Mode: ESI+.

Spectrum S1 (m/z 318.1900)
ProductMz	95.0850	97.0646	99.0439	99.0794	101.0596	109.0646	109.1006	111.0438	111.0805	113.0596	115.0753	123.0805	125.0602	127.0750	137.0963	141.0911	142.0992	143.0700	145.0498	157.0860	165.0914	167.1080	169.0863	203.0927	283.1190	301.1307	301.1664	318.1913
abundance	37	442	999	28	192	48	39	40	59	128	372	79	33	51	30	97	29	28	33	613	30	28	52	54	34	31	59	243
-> C15H28NO6+; most likely C15H24O6 as [M+NH4]+. No structure assigned. tR 9.9 min.
Peak assignments: 318.1913 precursor | 169.0863 C9H13O3+ loss of C6H15NO3 | 157.0860 C8H13O3+ loss of C7H15NO3 | 141.0911 C8H13O2+ loss of C7H15NO4 | 127.0750 C7H11O2+ loss of C8H17NO4 | 123.0805 C8H11O+ loss of C7H17NO5 | 115.0753 C6H11O2+ | 113.0596 C6H9O2+ | 111.0805 C7H11O+ | 111.0438 C6H7O2+ | 109.0646 C7H9O+ | 101.0596 C5H9O2+ | 99.0439 C5H7O2+ | 97.0646 C6H9O+

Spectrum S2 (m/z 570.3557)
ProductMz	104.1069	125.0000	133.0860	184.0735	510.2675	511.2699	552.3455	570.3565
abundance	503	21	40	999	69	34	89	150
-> Level 3: LPC 22:5 | C30H52NO7P | [M+H]+. tR 7.4 min.
Peak assignments: 570.3565 precursor | 552.3455 C30H51NO6P+ loss of H2O | 184.0735 C5H15NO4P+ | 104.1069 C5H14NO+

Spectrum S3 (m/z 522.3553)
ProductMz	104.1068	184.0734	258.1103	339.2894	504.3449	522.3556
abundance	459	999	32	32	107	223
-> Fragments are those of a lysophosphatidylcholine. Mass fits LPC 18:1, C26H52NO7P, as [M+H]+. tR 8.1 min.
Peak assignments: 522.3556 precursor | 504.3449 C26H51NO6P+ loss of H2O | 184.0734 C5H15NO4P+ | 104.1068 C5H14NO+

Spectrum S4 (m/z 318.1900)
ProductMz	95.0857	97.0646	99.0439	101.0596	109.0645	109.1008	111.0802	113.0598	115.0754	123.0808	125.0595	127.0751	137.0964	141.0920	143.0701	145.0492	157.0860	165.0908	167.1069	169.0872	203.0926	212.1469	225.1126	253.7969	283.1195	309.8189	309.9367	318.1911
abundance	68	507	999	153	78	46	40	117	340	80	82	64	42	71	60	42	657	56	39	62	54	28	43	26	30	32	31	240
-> C15H28NO6+; most likely C15H24O6 as [M+NH4]+. No structure assigned. tR 9.4 min.
Peak assignments: 318.1911 precursor | 225.1126 C12H17O4+ loss of C3H11NO2 | 165.0908 C10H13O2+ loss of C5H15NO4 | 157.0860 C8H13O3+ loss of C7H15NO3 | 145.0492 C6H9O4+ loss of C9H19NO2 | 143.0701 C7H11O3+ loss of C8H17NO3 | 141.0920 C8H13O2+ loss of C7H15NO4 | 137.0964 C9H13O+ loss of C6H15NO5 | 127.0751 C7H11O2+ loss of C8H17NO4 | 125.0595 C7H9O2+ loss of C8H19NO4 | 123.0808 C8H11O+ loss of C7H17NO5 | 115.0754 C6H11O2+ | 113.0598 C6H9O2+ | 111.0802 C7H11O+ | 109.1008 C8H13+ | 109.0645 C7H9O+ | 101.0596 C5H9O2+ | 99.0439 C5H7O2+ | 97.0646 C6H9O+ | 95.0857 C7H11+

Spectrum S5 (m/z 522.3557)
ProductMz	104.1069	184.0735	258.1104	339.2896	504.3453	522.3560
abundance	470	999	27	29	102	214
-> [M+H]+ of LPC 18:1, C26H52NO7P (rule-based lipid annotation). tR 8.2 min.
Peak assignments: 522.3560 precursor | 504.3453 C26H51NO6P+ loss of H2O | 184.0735 C5H15NO4P+ | 104.1069 C5H14NO+

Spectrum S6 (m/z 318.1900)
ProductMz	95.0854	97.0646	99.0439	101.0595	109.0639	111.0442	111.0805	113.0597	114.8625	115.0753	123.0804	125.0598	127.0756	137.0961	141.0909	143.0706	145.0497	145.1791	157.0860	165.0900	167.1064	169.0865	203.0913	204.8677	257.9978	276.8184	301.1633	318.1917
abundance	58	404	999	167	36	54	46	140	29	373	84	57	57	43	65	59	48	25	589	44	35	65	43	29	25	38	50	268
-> C15H28NO6+; most likely C15H24O6 as [M+NH4]+. No structure assigned. tR 8.2 min.
Peak assignments: 318.1917 precursor | 301.1633 C15H25O6+ loss of NH3 | 203.0913 C9H15O5+ loss of C6H13NO | 169.0865 C9H13O3+ loss of C6H15NO3 | 157.0860 C8H13O3+ loss of C7H15NO3 | 145.0497 C6H9O4+ loss of C9H19NO2 | 143.0706 C7H11O3+ loss of C8H17NO3 | 141.0909 C8H13O2+ loss of C7H15NO4 | 137.0961 C9H13O+ loss of C6H15NO5 | 127.0756 C7H11O2+ loss of C8H17NO4 | 125.0598 C7H9O2+ loss of C8H19NO4 | 123.0804 C8H11O+ loss of C7H17NO5 | 115.0753 C6H11O2+ | 113.0597 C6H9O2+ | 111.0805 C7H11O+ | 111.0442 C6H7O2+ | 101.0595 C5H9O2+ | 99.0439 C5H7O2+ | 97.0646 C6H9O+ | 95.0854 C7H11+

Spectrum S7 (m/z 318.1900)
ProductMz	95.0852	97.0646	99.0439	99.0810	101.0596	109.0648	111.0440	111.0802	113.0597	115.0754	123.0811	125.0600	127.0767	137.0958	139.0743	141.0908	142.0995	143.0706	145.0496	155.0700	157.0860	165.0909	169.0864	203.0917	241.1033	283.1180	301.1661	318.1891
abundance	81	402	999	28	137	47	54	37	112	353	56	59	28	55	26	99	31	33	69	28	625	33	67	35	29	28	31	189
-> C15H28NO6+; most likely C15H24O6 as [M+NH4]+. No structure assigned. tR 9.6 min.
Peak assignments: 318.1891 precursor | 169.0864 C9H13O3+ loss of C6H15NO3 | 157.0860 C8H13O3+ loss of C7H15NO3 | 145.0496 C6H9O4+ loss of C9H19NO2 | 141.0908 C8H13O2+ loss of C7H15NO4 | 137.0958 C9H13O+ loss of C6H15NO5 | 125.0600 C7H9O2+ loss of C8H19NO4 | 123.0811 C8H11O+ loss of C7H17NO5 | 115.0754 C6H11O2+ | 113.0597 C6H9O2+ | 111.0440 C6H7O2+ | 109.0648 C7H9O+ | 101.0596 C5H9O2+ | 99.0439 C5H7O2+ | 97.0646 C6H9O+ | 95.0852 C7H11+

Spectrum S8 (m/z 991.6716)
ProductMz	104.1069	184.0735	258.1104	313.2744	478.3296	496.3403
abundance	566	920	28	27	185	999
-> Composition C48H101N2O14P2+; not identified further. Likely class: Glycerophospholipids. tR 7.7 min.
Peak assignments: 184.0735 C5H15NO4P+ | 104.1069 C5H14NO+

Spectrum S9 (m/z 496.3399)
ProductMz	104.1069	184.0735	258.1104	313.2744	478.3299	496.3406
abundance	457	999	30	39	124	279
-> Fragments are those of a lysophosphatidylcholine. Mass fits LPC 16:0, C24H50NO7P, as [M+H]+. tR 7.5 min.
Peak assignments: 496.3406 precursor | 478.3299 C24H49NO6P+ loss of H2O | 184.0735 C5H15NO4P+ | 104.1069 C5H14NO+

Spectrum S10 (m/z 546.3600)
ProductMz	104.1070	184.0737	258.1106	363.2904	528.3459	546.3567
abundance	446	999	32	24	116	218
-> C26H53NNaO9+ fits the precursor and fragments; [M+Na]+ of C26H53NO9. Structure not assigned. tR 7.2 min.
Peak assignments: 546.3567 precursor | 104.1070 C5H14NO+

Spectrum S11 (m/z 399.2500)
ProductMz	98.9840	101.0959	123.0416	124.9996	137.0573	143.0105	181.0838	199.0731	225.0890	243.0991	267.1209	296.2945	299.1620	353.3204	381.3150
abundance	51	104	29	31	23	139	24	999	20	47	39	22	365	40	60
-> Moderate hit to Tri(butoxyethyl)phosphate, CCCCOCCOP(=O)(OCCOCCCC)OCCOCCCC; C18H39O7P as [M+H]+. The formula is firmer than the structure. (Organic phosphoric acids and derivatives). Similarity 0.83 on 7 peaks. tR 10.3 min.
Peak assignments: 299.1620 C12H28O6P+ loss of C6H12O | 243.0991 C8H20O6P+ loss of C10H20O | 225.0890 C8H18O5P+ loss of C10H22O2 | 199.0731 C6H16O5P+ | 143.0105 C2H8O5P+ | 124.9996 C2H6O4P+ | 101.0959 C6H13O+ | 98.9840 H4O4P+

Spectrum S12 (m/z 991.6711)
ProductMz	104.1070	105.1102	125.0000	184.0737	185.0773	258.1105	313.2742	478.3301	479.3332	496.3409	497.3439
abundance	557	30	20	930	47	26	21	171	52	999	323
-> Composition C48H101N2O14P2+; not identified further. tR 7.6 min.
Peak assignments: 184.0737 C5H15NO4P+ | 104.1070 C5H14NO+

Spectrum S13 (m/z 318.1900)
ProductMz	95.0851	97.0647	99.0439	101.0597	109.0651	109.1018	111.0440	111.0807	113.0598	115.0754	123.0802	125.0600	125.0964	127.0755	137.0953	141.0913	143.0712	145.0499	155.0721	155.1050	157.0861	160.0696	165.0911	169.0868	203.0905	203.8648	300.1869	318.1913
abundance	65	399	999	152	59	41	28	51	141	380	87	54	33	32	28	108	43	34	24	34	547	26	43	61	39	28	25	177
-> C15H28NO6+; most likely C15H24O6 as [M+NH4]+. No structure assigned. tR 10.4 min.
Peak assignments: 318.1913 precursor | 169.0868 C9H13O3+ loss of C6H15NO3 | 165.0911 C10H13O2+ loss of C5H15NO4 | 157.0861 C8H13O3+ loss of C7H15NO3 | 143.0712 C7H11O3+ loss of C8H17NO3 | 141.0913 C8H13O2+ loss of C7H15NO4 | 125.0600 C7H9O2+ loss of C8H19NO4 | 123.0802 C8H11O+ loss of C7H17NO5 | 115.0754 C6H11O2+ | 113.0598 C6H9O2+ | 111.0807 C7H11O+ | 109.1018 C8H13+ | 109.0651 C7H9O+ | 101.0597 C5H9O2+ | 99.0439 C5H7O2+ | 97.0647 C6H9O+ | 95.0851 C7H11+

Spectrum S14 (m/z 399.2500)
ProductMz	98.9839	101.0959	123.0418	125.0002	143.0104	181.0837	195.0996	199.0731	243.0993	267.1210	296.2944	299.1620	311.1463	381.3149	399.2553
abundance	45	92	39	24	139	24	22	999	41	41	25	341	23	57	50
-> Tentative: Tri(butoxyethyl)phosphate (C18H39O7P, [M+H]+), CCCCOCCOP(=O)(OCCOCCCC)OCCOCCCC, or a close isomer. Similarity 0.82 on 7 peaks. tR 8.6 min.
Peak assignments: 399.2553 precursor | 299.1620 C12H28O6P+ loss of C6H12O | 243.0993 C8H20O6P+ loss of C10H20O | 199.0731 C6H16O5P+ | 143.0104 C2H8O5P+ | 125.0002 C2H6O4P+ | 101.0959 C6H13O+ | 98.9839 H4O4P+

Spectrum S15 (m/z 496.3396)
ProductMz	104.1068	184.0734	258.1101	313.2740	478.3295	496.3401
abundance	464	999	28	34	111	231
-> Level 3: LPC 16:0 | C24H50NO7P | [M+H]+. tR 7.8 min.
Peak assignments: 496.3401 precursor | 478.3295 C24H49NO6P+ loss of H2O | 184.0734 C5H15NO4P+ | 104.1068 C5H14NO+

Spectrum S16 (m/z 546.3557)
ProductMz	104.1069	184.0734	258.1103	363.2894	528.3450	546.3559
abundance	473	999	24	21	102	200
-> lysophosphatidylcholine; LPC 20:3; C28H52NO7P; [M+H]+. tR 7.4 min.
Peak assignments: 546.3559 precursor | 528.3450 C28H51NO6P+ loss of H2O | 184.0734 C5H15NO4P+ | 104.1069 C5H14NO+

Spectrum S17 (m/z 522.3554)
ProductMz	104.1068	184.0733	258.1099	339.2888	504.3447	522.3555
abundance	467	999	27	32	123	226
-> Level 3: LPC 18:1 | C26H52NO7P | [M+H]+. tR 7.9 min.
Peak assignments: 522.3555 precursor | 504.3447 C26H51NO6P+ loss of H2O | 184.0733 C5H15NO4P+ | 104.1068 C5H14NO+

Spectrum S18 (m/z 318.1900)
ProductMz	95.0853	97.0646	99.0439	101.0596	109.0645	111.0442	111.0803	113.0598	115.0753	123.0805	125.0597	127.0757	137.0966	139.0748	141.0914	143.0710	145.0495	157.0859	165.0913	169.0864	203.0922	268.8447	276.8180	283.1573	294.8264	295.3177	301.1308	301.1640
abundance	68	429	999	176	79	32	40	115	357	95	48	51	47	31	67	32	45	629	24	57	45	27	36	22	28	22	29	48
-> C15H28NO6+; most likely C15H24O6 as [M+NH4]+. No structure assigned. tR 9.8 min.
Peak assignments: 301.1640 C15H25O6+ loss of NH3 | 203.0922 C9H15O5+ loss of C6H13NO | 169.0864 C9H13O3+ loss of C6H15NO3 | 157.0859 C8H13O3+ loss of C7H15NO3 | 145.0495 C6H9O4+ loss of C9H19NO2 | 141.0914 C8H13O2+ loss of C7H15NO4 | 137.0966 C9H13O+ loss of C6H15NO5 | 127.0757 C7H11O2+ loss of C8H17NO4 | 125.0597 C7H9O2+ loss of C8H19NO4 | 123.0805 C8H11O+ loss of C7H17NO5 | 115.0753 C6H11O2+ | 113.0598 C6H9O2+ | 109.0645 C7H9O+ | 101.0596 C5H9O2+ | 99.0439 C5H7O2+ | 97.0646 C6H9O+ | 95.0853 C7H11+

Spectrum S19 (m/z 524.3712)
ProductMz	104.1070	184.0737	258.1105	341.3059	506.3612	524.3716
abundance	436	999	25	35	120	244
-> [M+H]+ of LPC 18:0, C26H54NO7P (rule-based lipid annotation). tR 9.5 min.
Peak assignments: 524.3716 precursor | 506.3612 C26H53NO6P+ loss of H2O | 184.0737 C5H15NO4P+ | 104.1070 C5H14NO+

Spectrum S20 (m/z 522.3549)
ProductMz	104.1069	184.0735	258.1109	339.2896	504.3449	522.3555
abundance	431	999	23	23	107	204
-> Lipid: LPC 18:1 (C26H52NO7P, [M+H]+). tR 8.4 min.
Peak assignments: 522.3555 precursor | 504.3449 C26H51NO6P+ loss of H2O | 184.0735 C5H15NO4P+ | 104.1069 C5H14NO+

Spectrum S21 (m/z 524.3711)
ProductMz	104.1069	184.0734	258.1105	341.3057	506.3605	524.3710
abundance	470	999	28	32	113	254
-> LPC 18:0, C26H54NO7P, [M+H]+; lysophosphatidylcholine by its class-specific fragments. tR 9.3 min.
Peak assignments: 524.3710 precursor | 506.3605 C26H53NO6P+ loss of H2O | 184.0734 C5H15NO4P+ | 104.1069 C5H14NO+

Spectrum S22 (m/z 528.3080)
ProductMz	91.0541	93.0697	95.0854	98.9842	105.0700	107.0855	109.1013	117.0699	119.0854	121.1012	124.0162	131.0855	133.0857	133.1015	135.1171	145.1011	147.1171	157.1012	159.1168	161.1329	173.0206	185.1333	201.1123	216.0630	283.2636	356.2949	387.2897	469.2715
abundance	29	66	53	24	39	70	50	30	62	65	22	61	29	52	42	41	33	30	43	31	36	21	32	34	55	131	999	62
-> Fragments are those of a lysophosphatidylethanolamine. Mass fits LPE 22:5, C27H46NO7P, as [M+H]+. tR 7.2 min.
Peak assignments: 469.2715 C25H42O6P+ loss of C2H5NO | 387.2897 C25H39O3+ loss of C2H8NO4P | 356.2949 C24H38NO+ loss of C3H9O6P | 283.2636 C18H35O2+ | 159.1168 C12H15+ | 145.1011 C11H13+ | 135.1171 C10H15+ | 133.1015 C10H13+ | 131.0855 C10H11+ | 121.1012 C9H13+ | 119.0854 C9H11+ | 109.1013 C8H13+ | 107.0855 C8H11+ | 95.0854 C7H11+ | 93.0697 C7H9+

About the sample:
MS platform: LTQ Velos ETD
Run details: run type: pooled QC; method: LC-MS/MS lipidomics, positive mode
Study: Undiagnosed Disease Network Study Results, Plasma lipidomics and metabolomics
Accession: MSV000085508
